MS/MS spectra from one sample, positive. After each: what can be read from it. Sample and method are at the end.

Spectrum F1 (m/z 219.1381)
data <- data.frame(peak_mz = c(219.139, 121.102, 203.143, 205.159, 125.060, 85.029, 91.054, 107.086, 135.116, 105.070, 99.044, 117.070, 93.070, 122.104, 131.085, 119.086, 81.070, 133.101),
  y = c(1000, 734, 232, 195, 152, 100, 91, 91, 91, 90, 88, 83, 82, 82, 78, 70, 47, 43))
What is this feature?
Composition C14H19O2+; not identified further. (p = 1.00). Observed at 19.0 min.
Peak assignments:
- 81.070 C6H9+ loss of C8H10O2
- 85.029 C4H5O2+ loss of C10H14
- 91.054 C7H7+ loss of C7H12O2
- 93.070 C7H9+ loss of C7H10O2
- 99.044 C5H7O2+ loss of C9H12
- 105.070 C8H9+ loss of C6H10O2
- 107.086 C8H11+ loss of C6H8O2
- 117.070 C9H9+ loss of C5H10O2
- 119.086 C9H11+ loss of C5H8O2
- 121.102 C9H13+ loss of C5H6O2
- 125.060 C7H9O2+ loss of C7H10
- 131.085 C10H11+ loss of C4H8O2
- 133.101 C10H13+ loss of C4H6O2
- 135.116 C10H15+ loss of C4H4O2
- 219.139 precursor

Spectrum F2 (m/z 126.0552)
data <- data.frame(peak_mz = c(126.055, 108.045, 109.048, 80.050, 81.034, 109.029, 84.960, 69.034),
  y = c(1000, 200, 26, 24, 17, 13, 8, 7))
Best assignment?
Likely formula C6H7NO2 ([M+H]+, ion C6H8NO2+). (p = 0.99). Observed at 18.9 min.
Peak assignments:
- 80.050 C5H6N+ loss of CH2O2
- 81.034 C5H5O+ loss of CH3NO
- 108.045 C6H6NO+ loss of H2O
- 109.029 C6H5O2+ loss of NH3
- 126.055 precursor
Structure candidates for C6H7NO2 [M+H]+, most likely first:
- 4-iminocyclohexa-1,5-diene-1,3-diol, N=C1C=CC(O)=CC1O: 12%
- 4-Aminocatechol, Nc1ccc(O)c(O)c1: 11%
- 2-aminobenzene-1,3-diol, Nc1c(O)cccc1O: 7%
- 3-aminobenzene-1,2-diol, Nc1cccc(O)c1O: 5%
- aminohydroquinone, Nc1cc(O)ccc1O: 4%
- other: 61%

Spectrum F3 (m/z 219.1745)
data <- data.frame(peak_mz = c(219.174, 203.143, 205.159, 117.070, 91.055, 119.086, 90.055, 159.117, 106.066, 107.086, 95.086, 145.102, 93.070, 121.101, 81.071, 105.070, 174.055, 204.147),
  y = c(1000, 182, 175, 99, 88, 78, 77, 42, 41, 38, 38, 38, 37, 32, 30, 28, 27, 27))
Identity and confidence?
Composition C15H23O+; not identified further. (p = 1.00). Observed at 18.4 min.
Peak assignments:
- 81.071 C6H9+ loss of C9H14O
- 91.055 C7H7+ loss of C8H16O
- 93.070 C7H9+ loss of C8H14O
- 95.086 C7H11+ loss of C8H12O
- 105.070 C8H9+ loss of C7H14O
- 107.086 C8H11+ loss of C7H12O
- 117.070 C9H9+ loss of C6H14O
- 119.086 C9H11+ loss of C6H12O
- 121.101 C9H13+ loss of C6H10O
- 145.102 C11H13+ loss of C4H10O
- 159.117 C12H15+ loss of C3H8O
- 203.143 C14H19O+ loss of CH4
- 205.159 C14H21O+ loss of CH2
- 219.174 precursor
Structure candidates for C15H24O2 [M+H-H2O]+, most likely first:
- 3,5-Di-tert-butyl-4-hydroxybenzyl alcohol, CC(C)(C)c1cc(CO)cc(C(C)(C)C)c1O: 7%
- 2,6-di-tert-butyl-4-methoxyphenol, COc1cc(C(C)(C)C)c(O)c(C(C)(C)C)c1: 4%
- other: 89%

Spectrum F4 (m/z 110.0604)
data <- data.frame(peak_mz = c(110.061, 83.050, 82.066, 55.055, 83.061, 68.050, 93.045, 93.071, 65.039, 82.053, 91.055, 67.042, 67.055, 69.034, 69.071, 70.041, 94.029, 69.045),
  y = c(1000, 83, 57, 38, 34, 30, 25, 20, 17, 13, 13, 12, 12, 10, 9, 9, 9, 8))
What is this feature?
Composition C6H8NO+; not identified further. (p = 0.95). Observed at 18.6 min.
Peak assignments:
- 55.055 C4H7+ loss of C2HNO
- 65.039 C5H5+ loss of CH3NO
- 67.055 C5H7+ loss of HNCO
- 68.050 C4H6N+ loss of C2H2O
- 69.034 C4H5O+ loss of C2H3N
- 82.066 C5H8N+ loss of CO
- 83.050 C5H7O+ loss of HCN
- 94.029 C5H4NO+ loss of CH4
- 110.061 precursor

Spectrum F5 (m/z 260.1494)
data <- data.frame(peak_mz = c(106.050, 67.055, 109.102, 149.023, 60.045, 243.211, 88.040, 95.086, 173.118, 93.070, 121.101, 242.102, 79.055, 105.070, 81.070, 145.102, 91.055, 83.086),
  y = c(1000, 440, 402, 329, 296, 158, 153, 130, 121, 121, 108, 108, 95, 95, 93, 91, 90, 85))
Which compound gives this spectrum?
Likely formula C12H21NO5 ([M+H]+, ion C12H22NO5+). (p = 0.93). Observed at 18.7 min.
Peak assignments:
- 60.045 C2H6NO+
- 67.055 C5H7+ loss of C7H15NO5
- 79.055 C6H7+ loss of C6H15NO5
- 81.070 C6H9+ loss of C6H13NO5
- 83.086 C6H11+ loss of C6H11NO5
- 88.040 C3H6NO2+ loss of C9H16O3
- 91.055 C7H7+ loss of C5H15NO5
- 93.070 C7H9+ loss of C5H13NO5
- 95.086 C7H11+ loss of C5H11NO5
- 105.070 C8H9+ loss of C4H13NO5
- 106.050 C3H8NO3+ loss of C9H14O2
- 109.102 C8H13+ loss of C4H9NO5
- 121.101 C9H13+ loss of C3H9NO5
- 145.102 C11H13+ loss of CH9NO5
- 173.118 C9H17O3+ loss of C3H5NO2

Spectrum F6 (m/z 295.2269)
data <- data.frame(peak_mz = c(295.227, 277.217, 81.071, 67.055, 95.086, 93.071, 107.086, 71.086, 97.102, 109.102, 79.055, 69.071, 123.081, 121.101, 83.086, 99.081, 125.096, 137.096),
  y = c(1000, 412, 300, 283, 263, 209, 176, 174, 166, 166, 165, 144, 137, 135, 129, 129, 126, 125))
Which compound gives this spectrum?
Composition C18H31O3+; not identified further. (p = 1.00). Observed at 18.8 min.
Peak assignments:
- 67.055 C5H7+
- 69.071 C5H9+
- 71.086 C5H11+
- 79.055 C6H7+
- 81.071 C6H9+
- 83.086 C6H11+
- 93.071 C7H9+
- 95.086 C7H11+
- 97.102 C7H13+ loss of C11H18O3
- 99.081 C6H11O+ loss of C12H20O2
- 107.086 C8H11+ loss of C10H20O3
- 109.102 C8H13+ loss of C10H18O3
- 121.101 C9H13+ loss of C9H18O3
- 123.081 C8H11O+ loss of C10H20O2
- 125.096 C8H13O+ loss of C10H18O2
- 137.096 C9H13O+ loss of C9H18O2
- 277.217 C18H29O2+ loss of H2O
- 295.227 precursor

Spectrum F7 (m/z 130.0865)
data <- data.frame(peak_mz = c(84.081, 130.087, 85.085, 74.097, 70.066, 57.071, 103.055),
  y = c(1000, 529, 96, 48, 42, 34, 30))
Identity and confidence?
Likely formula C6H11NO2 ([M+H]+, ion C6H12NO2+). (p = 0.91). Observed at 18.2 min.
Peak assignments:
- 70.066 C4H8N+ loss of C2H4O2
- 74.097 C4H12N+ loss of C2O2
- 84.081 C5H10N+ loss of CH2O2
- 130.087 precursor

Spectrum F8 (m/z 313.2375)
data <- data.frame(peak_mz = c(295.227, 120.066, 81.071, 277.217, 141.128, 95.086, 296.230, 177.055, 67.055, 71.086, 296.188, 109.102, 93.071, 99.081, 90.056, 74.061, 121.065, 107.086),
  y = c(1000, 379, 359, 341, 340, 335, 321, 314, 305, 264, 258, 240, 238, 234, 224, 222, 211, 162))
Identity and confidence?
Composition C18H33O4+; not identified further. (p = 0.97). Observed at 19.0 min.
Peak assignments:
- 67.055 C5H7+
- 71.086 C5H11+
- 81.071 C6H9+
- 93.071 C7H9+
- 95.086 C7H11+
- 99.081 C6H11O+
- 107.086 C8H11+
- 109.102 C8H13+
- 121.065 C8H9O+ loss of C10H24O3
- 141.128 C9H17O+ loss of C9H16O3
- 277.217 C18H29O2+ loss of 2 H2O
- 295.227 C18H31O3+ loss of H2O

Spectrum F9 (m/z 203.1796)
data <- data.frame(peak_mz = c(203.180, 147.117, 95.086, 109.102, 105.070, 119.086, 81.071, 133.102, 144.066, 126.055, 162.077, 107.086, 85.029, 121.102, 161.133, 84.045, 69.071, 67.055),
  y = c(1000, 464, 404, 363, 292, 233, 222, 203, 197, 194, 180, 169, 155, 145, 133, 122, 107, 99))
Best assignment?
Composition C15H23+; not identified further. (p = 1.00). Observed at 18.5 min.
Peak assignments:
- 67.055 C5H7+ loss of C10H16
- 69.071 C5H9+ loss of C10H14
- 81.071 C6H9+ loss of C9H14
- 95.086 C7H11+ loss of C8H12
- 105.070 C8H9+ loss of C7H14
- 107.086 C8H11+ loss of C7H12
- 109.102 C8H13+ loss of C7H10
- 119.086 C9H11+ loss of C6H12
- 121.102 C9H13+ loss of C6H10
- 133.102 C10H13+ loss of C5H10
- 147.117 C11H15+ loss of C4H8
- 161.133 C12H17+ loss of C3H6
- 203.180 precursor

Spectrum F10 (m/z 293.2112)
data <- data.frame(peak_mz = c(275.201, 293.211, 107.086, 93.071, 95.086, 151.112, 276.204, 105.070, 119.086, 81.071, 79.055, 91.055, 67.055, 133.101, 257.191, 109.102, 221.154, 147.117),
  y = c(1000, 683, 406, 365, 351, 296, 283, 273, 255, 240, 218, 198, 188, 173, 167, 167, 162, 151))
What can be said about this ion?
Composition C18H29O3+; not identified further. Class: Fatty Acyls. May be an in-source fragment. (p = 1.00). Observed at 18.9 min.
Peak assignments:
- 67.055 C5H7+
- 79.055 C6H7+
- 81.071 C6H9+
- 91.055 C7H7+
- 93.071 C7H9+
- 95.086 C7H11+ loss of C11H18O3
- 105.070 C8H9+ loss of C10H20O3
- 107.086 C8H11+ loss of C10H18O3
- 109.102 C8H13+ loss of C10H16O3
- 119.086 C9H11+ loss of C9H18O3
- 133.101 C10H13+ loss of C8H16O3
- 147.117 C11H15+ loss of C7H14O3
- 151.112 C10H15O+ loss of C8H14O2
- 221.154 C14H21O2+ loss of C4H8O
- 257.191 C18H25O+ loss of 2 H2O
- 275.201 C18H27O2+ loss of H2O
- 293.211 precursor

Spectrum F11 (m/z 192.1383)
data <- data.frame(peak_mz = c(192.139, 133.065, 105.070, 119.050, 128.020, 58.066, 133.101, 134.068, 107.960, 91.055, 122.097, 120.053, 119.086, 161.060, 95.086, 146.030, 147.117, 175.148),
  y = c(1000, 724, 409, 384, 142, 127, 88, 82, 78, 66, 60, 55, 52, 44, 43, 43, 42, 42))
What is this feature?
Composition C12H18NO+; not identified further. (p = 0.99). Observed at 18.5 min.
Peak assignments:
- 58.066 C3H8N+ loss of C9H10O
- 91.055 C7H7+ loss of C5H11NO
- 95.086 C7H11+ loss of C5H7NO
- 105.070 C8H9+ loss of C4H9NO
- 119.050 C8H7O+ loss of C4H11N
- 119.086 C9H11+ loss of C3H7NO
- 122.097 C8H12N+ loss of C4H6O
- 133.065 C9H9O+ loss of C3H9N
- 133.101 C10H13+ loss of C2H5NO
- 147.117 C11H15+ loss of CH3NO
- 192.139 precursor

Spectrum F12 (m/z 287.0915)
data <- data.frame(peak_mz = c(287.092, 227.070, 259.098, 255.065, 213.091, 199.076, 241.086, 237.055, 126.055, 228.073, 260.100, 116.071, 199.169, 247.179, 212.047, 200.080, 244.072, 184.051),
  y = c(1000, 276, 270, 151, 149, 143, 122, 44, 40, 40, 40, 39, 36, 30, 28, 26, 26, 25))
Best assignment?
Composition C16H15O5+; not identified further. (p = 1.00). Observed at 18.3 min.
Peak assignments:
- 199.076 C13H11O2+ loss of C3H4O3
- 212.047 C13H8O3+•
- 213.091 C14H13O2+ loss of C2H2O3
- 227.070 C14H11O3+ loss of C2H4O2
- 237.055 C15H9O3+ loss of CH6O2
- 255.065 C15H11O4+ loss of CH4O
- 259.098 C15H15O4+ loss of CO
- 287.092 precursor

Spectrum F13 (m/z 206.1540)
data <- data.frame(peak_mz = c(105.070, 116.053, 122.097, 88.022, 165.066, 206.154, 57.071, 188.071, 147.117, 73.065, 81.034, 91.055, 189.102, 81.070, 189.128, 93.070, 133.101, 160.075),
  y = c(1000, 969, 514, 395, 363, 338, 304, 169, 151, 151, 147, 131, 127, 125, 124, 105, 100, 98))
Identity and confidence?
Likely formula C13H19NO ([M+H]+, ion C13H20NO+). (p = 0.98). Observed at 18.4 min.
Peak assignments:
- 57.071 C4H9+ loss of C9H11NO
- 73.065 C4H9O+ loss of C9H11N
- 81.034 C5H5O+ loss of C8H15N
- 81.070 C6H9+ loss of C7H11NO
- 91.055 C7H7+ loss of C6H13NO
- 93.070 C7H9+ loss of C6H11NO
- 105.070 C8H9+ loss of C5H11NO
- 122.097 C8H12N+ loss of C5H8O
- 133.101 C10H13+ loss of C3H7NO
- 147.117 C11H15+ loss of C2H5NO
- 189.128 C13H17O+ loss of NH3
- 206.154 precursor

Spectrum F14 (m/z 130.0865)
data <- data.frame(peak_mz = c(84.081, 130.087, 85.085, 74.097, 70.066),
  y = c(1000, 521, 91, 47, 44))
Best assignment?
Likely formula C6H11NO2 ([M+H]+, ion C6H12NO2+). (p = 0.91). Observed at 18.9 min.
Peak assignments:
- 70.066 C4H8N+ loss of C2H4O2
- 74.097 C4H12N+ loss of C2O2
- 84.081 C5H10N+ loss of CH2O2
- 130.087 precursor

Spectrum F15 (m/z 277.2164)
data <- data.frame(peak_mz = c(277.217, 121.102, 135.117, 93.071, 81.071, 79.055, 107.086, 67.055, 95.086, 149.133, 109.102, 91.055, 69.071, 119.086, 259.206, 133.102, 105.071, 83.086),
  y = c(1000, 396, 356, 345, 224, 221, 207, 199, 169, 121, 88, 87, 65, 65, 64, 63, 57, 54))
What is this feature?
Composition C18H29O2+; not identified further. (p = 1.00). Observed at 18.1 min.
Peak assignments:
- 67.055 C5H7+
- 69.071 C5H9+
- 79.055 C6H7+ loss of C12H22O2
- 81.071 C6H9+ loss of C12H20O2
- 83.086 C6H11+ loss of C12H18O2
- 91.055 C7H7+ loss of C11H22O2
- 93.071 C7H9+ loss of C11H20O2
- 95.086 C7H11+ loss of C11H18O2
- 105.071 C8H9+ loss of C10H20O2
- 107.086 C8H11+ loss of C10H18O2
- 109.102 C8H13+ loss of C10H16O2
- 119.086 C9H11+ loss of C9H18O2
- 121.102 C9H13+ loss of C9H16O2
- 133.102 C10H13+ loss of C8H16O2
- 135.117 C10H15+ loss of C8H14O2
- 149.133 C11H17+ loss of C7H12O2
- 259.206 C18H27O+ loss of H2O
- 277.217 precursor

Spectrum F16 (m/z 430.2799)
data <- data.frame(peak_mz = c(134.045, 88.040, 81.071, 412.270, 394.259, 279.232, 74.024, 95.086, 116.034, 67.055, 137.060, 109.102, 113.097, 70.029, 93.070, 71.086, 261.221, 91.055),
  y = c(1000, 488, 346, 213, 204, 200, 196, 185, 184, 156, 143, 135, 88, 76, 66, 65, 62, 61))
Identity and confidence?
Likely formula C22H39NO7 ([M+H]+, ion C22H40NO7+). (p = 0.98). Observed at 18.2 min.
Peak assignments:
- 67.055 C5H7+
- 70.029 C3H4NO+
- 71.086 C5H11+
- 74.024 C2H4NO2+
- 81.071 C6H9+
- 88.040 C3H6NO2+
- 91.055 C7H7+
- 93.070 C7H9+
- 95.086 C7H11+
- 109.102 C8H13+
- 113.097 C7H13O+
- 116.034 C4H6NO3+
- 134.045 C4H8NO4+
- 137.060 C8H9O2+
- 279.232 C18H31O2+ loss of C4H9NO5
- 412.270 C22H38NO6+ loss of H2O

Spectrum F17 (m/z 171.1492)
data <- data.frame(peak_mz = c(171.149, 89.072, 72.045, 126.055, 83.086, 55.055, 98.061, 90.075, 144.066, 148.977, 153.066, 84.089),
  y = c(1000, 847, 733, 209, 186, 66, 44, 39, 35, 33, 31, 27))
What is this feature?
Likely formula C9H18N2O ([M+H]+, ion C9H19N2O+). (p = 0.95). Observed at 18.3 min.
Peak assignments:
- 55.055 C4H7+ loss of C5H12N2O
- 72.045 C3H6NO+ loss of C6H13N
- 83.086 C6H11+ loss of C3H8N2O
- 89.072 C3H9N2O+ loss of C6H10
- 98.061 C5H8NO+ loss of C4H11N
- 171.149 precursor
Structure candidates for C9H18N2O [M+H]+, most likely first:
- 3-Cyclohexyl-1,1-dimethylurea, CN(C)C(=O)NC1CCCCC1: 20%
- other: 80%

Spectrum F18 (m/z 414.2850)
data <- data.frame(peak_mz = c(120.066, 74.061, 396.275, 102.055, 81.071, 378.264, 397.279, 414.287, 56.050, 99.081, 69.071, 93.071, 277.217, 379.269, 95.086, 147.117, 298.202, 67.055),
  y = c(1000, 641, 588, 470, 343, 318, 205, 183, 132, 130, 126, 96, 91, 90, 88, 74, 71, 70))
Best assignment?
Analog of FA 16:1 amide of homoserine; mass difference +58.0055, +C2H2O2. 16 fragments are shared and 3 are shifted. Ion C22H40NO6+, neutral C22H39NO6. The scaffold is a hypothesis. Observed at 18.2 min.
Peak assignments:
- 56.050 C3H6N+
- 67.055 C5H7+
- 69.071 C5H9+
- 74.061 C3H8NO+
- 81.071 C6H9+
- 93.071 C7H9+
- 95.086 C7H11+
- 102.055 C4H8NO2+
- 120.066 C4H10NO3+
- 277.217 C18H29O2+ loss of C4H11NO4
- 396.275 C22H38NO5+ loss of H2O
- 414.287 precursor

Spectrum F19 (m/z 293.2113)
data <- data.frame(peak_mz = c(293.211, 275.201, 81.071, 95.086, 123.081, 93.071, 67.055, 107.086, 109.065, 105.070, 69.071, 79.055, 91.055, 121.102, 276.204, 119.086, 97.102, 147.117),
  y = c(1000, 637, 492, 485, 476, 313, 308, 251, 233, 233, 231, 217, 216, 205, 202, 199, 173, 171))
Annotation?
Composition C18H29O3+; not identified further. (p = 1.00). Observed at 18.1 min.
Peak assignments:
- 67.055 C5H7+
- 69.071 C5H9+
- 79.055 C6H7+
- 81.071 C6H9+
- 91.055 C7H7+
- 93.071 C7H9+
- 95.086 C7H11+ loss of C11H18O3
- 97.102 C7H13+ loss of C11H16O3
- 105.070 C8H9+ loss of C10H20O3
- 107.086 C8H11+ loss of C10H18O3
- 109.065 C7H9O+ loss of C11H20O2
- 119.086 C9H11+ loss of C9H18O3
- 121.102 C9H13+ loss of C9H16O3
- 123.081 C8H11O+ loss of C10H18O2
- 147.117 C11H15+ loss of C7H14O3
- 275.201 C18H27O2+ loss of H2O
- 293.211 precursor

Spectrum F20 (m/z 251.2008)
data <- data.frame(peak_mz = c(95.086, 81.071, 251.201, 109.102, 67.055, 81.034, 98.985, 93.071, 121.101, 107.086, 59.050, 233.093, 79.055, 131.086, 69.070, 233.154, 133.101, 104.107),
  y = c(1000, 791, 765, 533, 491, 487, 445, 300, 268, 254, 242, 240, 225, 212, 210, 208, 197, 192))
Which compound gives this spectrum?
Composition C16H27O2+; not identified further. (p = 1.00). Observed at 18.1 min.
Peak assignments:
- 59.050 C3H7O+ loss of C13H20O
- 67.055 C5H7+ loss of C11H20O2
- 69.070 C5H9+ loss of C11H18O2
- 79.055 C6H7+ loss of C10H20O2
- 81.034 C5H5O+ loss of C11H22O
- 81.071 C6H9+ loss of C10H18O2
- 93.071 C7H9+ loss of C9H18O2
- 95.086 C7H11+ loss of C9H16O2
- 107.086 C8H11+ loss of C8H16O2
- 109.102 C8H13+ loss of C8H14O2
- 121.101 C9H13+ loss of C7H14O2
- 131.086 C10H11+ loss of C6H16O2
- 133.101 C10H13+ loss of C6H14O2
- 251.201 precursor

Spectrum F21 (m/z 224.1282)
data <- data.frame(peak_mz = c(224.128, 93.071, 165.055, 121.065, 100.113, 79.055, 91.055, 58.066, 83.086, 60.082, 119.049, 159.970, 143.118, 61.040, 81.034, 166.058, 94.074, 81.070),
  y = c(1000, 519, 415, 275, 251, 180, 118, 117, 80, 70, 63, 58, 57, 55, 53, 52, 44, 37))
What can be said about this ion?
Composition C12H18NO3+; not identified further. (p = 1.00). Observed at 18.6 min.
Peak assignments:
- 58.066 C3H8N+ loss of C9H10O3
- 60.082 C3H10N+ loss of C9H8O3
- 79.055 C6H7+ loss of C6H11NO3
- 81.034 C5H5O+ loss of C7H13NO2
- 81.070 C6H9+ loss of C6H9NO3
- 83.086 C6H11+ loss of C6H7NO3
- 91.055 C7H7+ loss of C5H11NO3
- 93.071 C7H9+ loss of C5H9NO3
- 100.113 C6H14N+ loss of C6H4O3
- 119.049 C8H7O+ loss of C4H11NO2
- 121.065 C8H9O+ loss of C4H9NO2
- 165.055 C9H9O3+ loss of C3H9N
- 224.128 precursor
Structure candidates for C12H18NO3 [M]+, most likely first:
- tyrosine betaine, C[N+](C)(C)C(Cc1ccc(O)cc1)C(=O)O: 10%
- C[N+](C)(C)CC(OC(=O)O)c1ccccc1 (in silico): 5%
- other: 85%

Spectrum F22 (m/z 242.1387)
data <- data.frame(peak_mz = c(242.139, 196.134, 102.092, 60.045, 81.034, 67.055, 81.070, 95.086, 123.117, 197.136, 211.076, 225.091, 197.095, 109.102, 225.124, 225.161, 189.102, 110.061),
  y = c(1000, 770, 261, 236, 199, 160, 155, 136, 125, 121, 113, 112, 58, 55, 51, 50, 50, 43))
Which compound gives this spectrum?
Composition C12H20NO4+; not identified further. (p = 0.95). Observed at 18.7 min.
Peak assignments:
- 60.045 C2H6NO+ loss of C10H14O3
- 67.055 C5H7+ loss of C7H13NO4
- 81.034 C5H5O+ loss of C7H15NO3
- 81.070 C6H9+ loss of C6H11NO4
- 95.086 C7H11+ loss of C5H9NO4
- 102.092 C5H12NO+ loss of C7H8O3
- 109.102 C8H13+ loss of C4H7NO4
- 110.061 C6H8NO+ loss of C6H12O3
- 123.117 C9H15+ loss of C3H5NO4
- 196.134 C11H18NO2+ loss of CH2O2
- 242.139 precursor

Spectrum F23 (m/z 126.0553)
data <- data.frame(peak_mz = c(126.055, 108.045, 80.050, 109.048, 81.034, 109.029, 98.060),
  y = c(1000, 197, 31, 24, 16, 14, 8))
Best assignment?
Composition C6H8NO2+; not identified further. (p = 1.00). Observed at 18.1 min.
Peak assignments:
- 80.050 C5H6N+ loss of CH2O2
- 81.034 C5H5O+ loss of CH3NO
- 108.045 C6H6NO+ loss of H2O
- 109.029 C6H5O2+ loss of NH3
- 126.055 precursor

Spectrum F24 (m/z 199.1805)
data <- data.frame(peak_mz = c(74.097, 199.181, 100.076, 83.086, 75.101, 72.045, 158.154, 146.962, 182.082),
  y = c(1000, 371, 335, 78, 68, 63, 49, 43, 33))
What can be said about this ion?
Likely formula C11H22N2O ([M+H]+, ion C11H23N2O+). Class: Organic carbonic acids and derivatives. (p = 0.97). Observed at 18.4 min.
Peak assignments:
- 72.045 C3H6NO+ loss of C8H17N
- 74.097 C4H12N+ loss of C7H11NO
- 83.086 C6H11+ loss of C5H12N2O
- 100.076 C5H10NO+ loss of C6H13N
- 158.154 C9H20NO+ loss of C2H3N
- 199.181 precursor
Structure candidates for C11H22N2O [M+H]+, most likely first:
- 3-cyclohexyl-1,1-diethylurea, CCN(CC)C(=O)NC1CCCCC1: 17%
- 3-(cyclopentylmethyl)-1,1-diethylurea, CCN(CC)C(=O)NCC1CCCC1: 5%
- other: 78%

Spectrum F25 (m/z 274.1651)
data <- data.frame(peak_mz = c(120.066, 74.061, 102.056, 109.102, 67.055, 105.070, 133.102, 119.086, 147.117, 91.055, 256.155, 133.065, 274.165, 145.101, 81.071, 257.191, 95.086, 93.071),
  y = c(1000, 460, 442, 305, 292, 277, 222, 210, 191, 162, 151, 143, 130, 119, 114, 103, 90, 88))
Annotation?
Likely formula C13H23NO5 ([M+H]+, ion C13H24NO5+). (p = 0.99). Observed at 18.8 min.
Peak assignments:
- 67.055 C5H7+
- 74.061 C3H8NO+
- 81.071 C6H9+ loss of C7H15NO5
- 91.055 C7H7+ loss of C6H17NO5
- 93.071 C7H9+ loss of C6H15NO5
- 95.086 C7H11+ loss of C6H13NO5
- 102.056 C4H8NO2+ loss of C9H16O3
- 105.070 C8H9+ loss of C5H15NO5
- 109.102 C8H13+ loss of C5H11NO5
- 119.086 C9H11+ loss of C4H13NO5
- 120.066 C4H10NO3+ loss of C9H14O2
- 133.065 C9H9O+ loss of C4H15NO4
- 133.102 C10H13+ loss of C3H11NO5
- 145.101 C11H13+ loss of C2H11NO5
- 147.117 C11H15+ loss of C2H9NO5
- 256.155 C13H22NO4+ loss of H2O
- 274.165 precursor

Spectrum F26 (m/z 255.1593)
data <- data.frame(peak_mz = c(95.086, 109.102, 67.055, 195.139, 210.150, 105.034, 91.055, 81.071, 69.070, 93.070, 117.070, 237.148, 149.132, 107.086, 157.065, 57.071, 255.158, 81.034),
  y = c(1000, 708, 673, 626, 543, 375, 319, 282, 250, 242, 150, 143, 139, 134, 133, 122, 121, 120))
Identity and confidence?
Likely formula C14H22O4 ([M+H]+, ion C14H23O4+). (p = 0.85). Observed at 18.2 min.
Peak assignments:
- 57.071 C4H9+ loss of C10H14O4
- 67.055 C5H7+ loss of C9H16O4
- 69.070 C5H9+ loss of C9H14O4
- 81.034 C5H5O+ loss of C9H18O3
- 81.071 C6H9+ loss of C8H14O4
- 91.055 C7H7+ loss of C7H16O4
- 93.070 C7H9+ loss of C7H14O4
- 95.086 C7H11+ loss of C7H12O4
- 105.034 C7H5O+ loss of C7H18O3
- 107.086 C8H11+ loss of C6H12O4
- 109.102 C8H13+ loss of C6H10O4
- 117.070 C9H9+ loss of C5H14O4
- 149.132 C11H17+ loss of C3H6O4
- 157.065 C11H9O+ loss of C3H14O3
- 195.139 C12H19O2+ loss of C2H4O2
- 255.158 precursor

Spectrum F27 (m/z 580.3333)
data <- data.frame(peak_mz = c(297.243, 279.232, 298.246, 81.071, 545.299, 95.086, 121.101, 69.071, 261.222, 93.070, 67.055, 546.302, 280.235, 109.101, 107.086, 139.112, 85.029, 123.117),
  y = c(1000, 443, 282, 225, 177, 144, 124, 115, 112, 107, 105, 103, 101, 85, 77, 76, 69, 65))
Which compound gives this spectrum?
Likely formula C27H46O12 ([M+NH4]+, ion C27H50NO12+). (p = 0.99). Observed at 18.2 min.
Peak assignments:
- 67.055 C5H7+
- 69.071 C5H9+
- 81.071 C6H9+
- 85.029 C4H5O2+
- 93.070 C7H9+
- 95.086 C7H11+
- 107.086 C8H11+
- 109.101 C8H13+
- 121.101 C9H13+
- 123.117 C9H15+
- 139.112 C9H15O+
- 261.222 C18H29O+
- 279.232 C18H31O2+
- 297.243 C18H33O3+
- 545.299 C27H45O11+ loss of H2O + NH3

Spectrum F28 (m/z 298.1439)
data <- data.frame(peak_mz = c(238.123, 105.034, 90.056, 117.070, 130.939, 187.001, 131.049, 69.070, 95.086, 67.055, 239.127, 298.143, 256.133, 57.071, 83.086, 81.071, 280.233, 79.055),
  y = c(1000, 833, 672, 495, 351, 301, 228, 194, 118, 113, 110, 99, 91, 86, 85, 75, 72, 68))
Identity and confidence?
Likely formula C18H19NO3 ([M+H]+, ion C18H20NO3+). (p = 0.97). Observed at 18.3 min.
Peak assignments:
- 57.071 C4H9+
- 67.055 C5H7+
- 69.070 C5H9+
- 79.055 C6H7+
- 81.071 C6H9+
- 83.086 C6H11+
- 90.056 C3H8NO2+
- 95.086 C7H11+
- 105.034 C7H5O+ loss of C11H15NO2
- 117.070 C9H9+ loss of C9H11NO3
- 131.049 C9H7O+ loss of C9H13NO2
- 238.123 C16H16NO+ loss of C2H4O2
- 298.143 precursor
Structure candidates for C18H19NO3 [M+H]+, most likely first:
- [(2S)-2-benzamido-3-phenylpropyl] acetate, CC(=O)OCC(Cc1ccccc1)NC(=O)c1ccccc1 (in silico): 22%
- other: 78%

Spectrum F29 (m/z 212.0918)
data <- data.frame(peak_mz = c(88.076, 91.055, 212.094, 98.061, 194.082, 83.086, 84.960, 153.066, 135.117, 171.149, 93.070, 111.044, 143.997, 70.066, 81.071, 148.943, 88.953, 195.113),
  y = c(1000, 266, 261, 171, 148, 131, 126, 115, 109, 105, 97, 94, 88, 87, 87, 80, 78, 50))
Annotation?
Composition C10H14NO4+; not identified further. (p = 0.99). Observed at 18.8 min.
Peak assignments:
- 70.066 C4H8N+ loss of C6H6O4
- 81.071 C6H9+ loss of C4H5NO4
- 83.086 C6H11+ loss of C4H3NO4
- 88.076 C4H10NO+ loss of C6H4O3
- 91.055 C7H7+ loss of C3H7NO4
- 93.070 C7H9+ loss of C3H5NO4
- 98.061 C5H8NO+ loss of C5H6O3
- 111.044 C6H7O2+ loss of C4H7NO2
- 194.082 C10H12NO3+ loss of H2O
- 212.094 precursor

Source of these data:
Species: Cyrtopodium glutiniferum
Acquired on: Q Exactive Plus
Preparation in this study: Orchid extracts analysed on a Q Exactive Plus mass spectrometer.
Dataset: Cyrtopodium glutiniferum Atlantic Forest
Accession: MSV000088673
